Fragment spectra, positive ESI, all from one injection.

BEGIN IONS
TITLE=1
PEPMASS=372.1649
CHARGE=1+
103.0393 48 C4H7O3+
245.1181 27 C15H17O3+
273.1123 34 C16H17O4+
291.1231 49 C16H19O5+
309.1313 35
319.1179 51 C17H19O6+
319.1548 29
337.1278 100 C17H21O7+
354.1342 40
355.1384 60 C17H23O8+
END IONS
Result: Likely formula C17H22O8 ([M+NH4]+, ion C17H26NO8+). It comes off at 3.4 min.

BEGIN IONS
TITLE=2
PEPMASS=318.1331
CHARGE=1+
136.0757 36 C8H10NO+
199.0757 9 C13H11O2+
209.0602 8 C14H9O2+
211.0753 6 C14H11O2+
225.0921 7 C15H13O2+
227.0703 20 C14H11O3+
268.0968 10 C16H14NO3+
286.1069 12 C16H16NO4+
300.1276 8
318.1352 100 C17H20NO5+ (precursor)
END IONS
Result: Likely formula C17H19NO5 ([M+H]+, ion C17H20NO5+). It comes off at 3.4 min.
Ranked candidates for C17H19NO5 [M+H]+: Haemanthidine, COC1C=CC23c4cc5c(cc4C(O)N(CC2O)C3C1)OCO5 0.18; COC1C=CC23c4cc5c(cc4C(O)OC2CNC3C1)OCO5 (in silico) 0.03; not listed 0.79

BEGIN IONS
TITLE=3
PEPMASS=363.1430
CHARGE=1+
167.0704 100 C9H11O3+
211.1117 35 C15H15O+
215.1069 33 C14H15O2+
239.1069 35 C16H15O2+
253.1220 38 C17H17O2+
257.1163 39
299.1303 44
317.1422 34
327.1221 41
345.1387 98
END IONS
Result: Likely formula C19H22O7 ([M+H]+, ion C19H23O7+). It comes off at 3.5 min.
Ranked candidates for C19H22O7 [M+H]+: Nagilactone C, CC(C)c1oc(=O)cc2c1C(O)C1OC(=O)C3(C)C(O)C4OC4C2(C)C13 0.10; CC(CO)C1OC(=O)C=C2C3(C)CC4OC4C4(C)C(=O)OC(C34)C3OC213 0.05; not listed 0.85

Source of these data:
Source given for the study: environmental samples
Acquired on: Q Exactive
Preparation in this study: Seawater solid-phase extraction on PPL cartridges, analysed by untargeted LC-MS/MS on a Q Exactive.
Material: coastal sea water DOM
Extract: PPL solid-phase extraction
Data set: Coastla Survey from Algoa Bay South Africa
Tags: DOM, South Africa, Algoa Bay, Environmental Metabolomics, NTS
